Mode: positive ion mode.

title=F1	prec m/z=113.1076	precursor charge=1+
113.107		52 precursor
96.081		78 C6H10N+
94.925		7
82.015		7
70.065		100 C4H8N+
58.066		10 C3H8N+
$$$$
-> Composition C6H13N2+; not identified further. tR 870 s. Energy setting: 30.

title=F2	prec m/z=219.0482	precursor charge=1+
219.048		100 precursor
141.001		92 C6H5O2S+
105.045		23
95.049		70 C6H7O+
89.060		4
77.039		3
53.039		19 C4H5+
$$$$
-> Composition C12H11O2S+; not identified further. tR 870 s. Energy setting: 30.

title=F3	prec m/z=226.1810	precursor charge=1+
226.181		83 precursor
218.941		10
209.154		20 C13H21O2+
191.143		13 C13H19O+
181.159		11 C12H21O+
180.175		23 C12H22N+
173.133		79 C13H17+
163.148		43 C12H19+
149.134		16 C11H17+
131.086		22 C10H11+
107.086		45 C8H11+
97.101		12 C7H13+
95.086		100 C7H11+
93.070		14 C7H9+
81.070		75 C6H9+
67.054		25 C5H7+
$$$$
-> Composition C13H24NO2+; not identified further. tR 871 s. Energy setting: 30.

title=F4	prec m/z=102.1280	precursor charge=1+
102.128		100 precursor
79.953		2
74.097		16 C4H12N+
74.060		3
60.081		11 C3H10N+
58.065		10 C3H8N+
$$$$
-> Composition C6H16N+; not identified further. tR 871 s. Energy setting: 30.

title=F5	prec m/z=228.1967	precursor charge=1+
228.197		18 precursor
211.170		7 C13H23O2+
193.160		38 C13H21O+
175.149		69 C13H19+
172.043		12
149.814		6
147.117		6 C11H15+
141.001		31
137.096		9
135.117		6 C10H15+
133.101		12 C10H13+
123.117		6 C9H15+
119.086		21 C9H11+
109.102		73 C8H13+
97.101		30 C7H13+
95.086		100 C7H11+
93.070		9 C7H9+
83.086		41 C6H11+
81.070		41 C6H9+
69.070		19 C5H9+
67.055		27 C5H7+
55.055		11 C4H7+
$$$$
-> Composition C13H26NO2+; not identified further. tR 872 s. Energy setting: 30.

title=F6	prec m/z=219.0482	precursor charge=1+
219.048		100 precursor
141.001		87 C6H5O2S+
105.045		18
95.049		67 C6H7O+
89.060		2
77.039		3
53.039		17 C4H5+
$$$$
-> Likely formula C12H10O2S ([M+H]+, ion C12H11O2S+). tR 874 s. Energy setting: 30.
Chance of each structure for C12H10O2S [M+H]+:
Diphenylsulfone, O=S(=O)(c1ccccc1)c1ccccc1 (0.47)
not listed (0.53)

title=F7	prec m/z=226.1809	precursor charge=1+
226.181		100 precursor
209.154		20 C13H21O2+
191.143		22 C13H19O+
180.175		42 C12H22N+
173.133		88 C13H17+
163.149		40 C12H19+
147.117		15 C11H15+
131.086		23 C10H11+
121.102		14 C9H13+
111.080		12 C7H11O+
109.102		9 C8H13+
107.086		47 C8H11+
97.102		11 C7H13+
97.065		12 C6H9O+
95.086		75 C7H11+
93.070		40 C7H9+
83.086		19 C6H11+
81.070		91 C6H9+
78.930		12
67.054		19 C5H7+
$$$$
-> Composition C13H24NO2+; not identified further. tR 874 s. Energy setting: 30.

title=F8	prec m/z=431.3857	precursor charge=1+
392.699		22
228.196		41 C13H26NO2+
226.179		33
187.212		26
175.148		30
163.148		44 C12H19+
141.869		25
109.102		48 C8H13+
107.086		40 C8H11+
97.101		36 C7H13+
97.065		24 C6H9O+
95.086		94 C7H11+
93.070		30 C7H9+
83.086		46 C6H11+
81.070		100 C6H9+
58.896		21
$$$$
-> Level 4: C24H51N2O4+. tR 875 s. Energy setting: 30.

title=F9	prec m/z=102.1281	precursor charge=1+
102.128		100 precursor
94.004		1
86.911		1
74.097		15 C4H12N+
74.060		2
72.081		2 C4H10N+
67.067		1
60.081		12 C3H10N+
58.066		7 C3H8N+
$$$$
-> Composition C6H16N+; not identified further. tR 875 s. Energy setting: 30.

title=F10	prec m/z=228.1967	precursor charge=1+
228.196		9 precursor
211.170		10 C13H23O2+
193.160		41 C13H21O+
175.149		75 C13H19+
172.044		9
170.026		9
151.149		11 C11H19+
141.001		28
137.096		6
133.102		11 C10H13+
123.117		9 C9H15+
119.086		13 C9H11+
111.081		8 C7H11O+
109.102		71 C8H13+
107.086		7 C8H11+
105.071		7 C8H9+
97.101		41 C7H13+
95.086		100 C7H11+
95.049		6 C6H7O+
93.070		10 C7H9+
83.086		42 C6H11+
81.070		31 C6H9+
69.070		23 C5H9+
67.055		28 C5H7+
55.055		9 C4H7+
$$$$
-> Composition C13H26NO2+; not identified further. tR 875 s. Energy setting: 30.

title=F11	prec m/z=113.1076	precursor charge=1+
113.107		53 precursor
97.028		9
96.081		80 C6H10N+
94.064		8
70.065		100 C4H8N+
$$$$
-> Likely formula C6H12N2 ([M+H]+, ion C6H13N2+). tR 876 s. Energy setting: 30.

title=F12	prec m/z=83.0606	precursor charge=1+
83.061		100 precursor
56.050		3 C3H6N+
55.055		1
$$$$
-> Likely formula C4H6N2 ([M+H]+, ion C4H7N2+). tR 877 s. Energy setting: 30.
Chance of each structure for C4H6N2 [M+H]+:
Fomepizole, Cc1cn[nH]c1 (0.35)
4-methylimidazole, Cc1cnc[nH]1 (0.05)
N-methylpyrazole, Cn1cccn1 (0.04)
5-methyl-1H-pyrazole, Cc1ccn[nH]1 (0.03)
1-Methylimidazole, Cn1ccnc1 (0.03)
not listed (0.50)

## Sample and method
Organism: Homo sapiens
Instrument: Thermo Q Exactive Plus Orbitrap
Sample: method: HILIC, positive mode; material: jejunum lumen supernatant; time: time point 7; factor: Time point 7
Study: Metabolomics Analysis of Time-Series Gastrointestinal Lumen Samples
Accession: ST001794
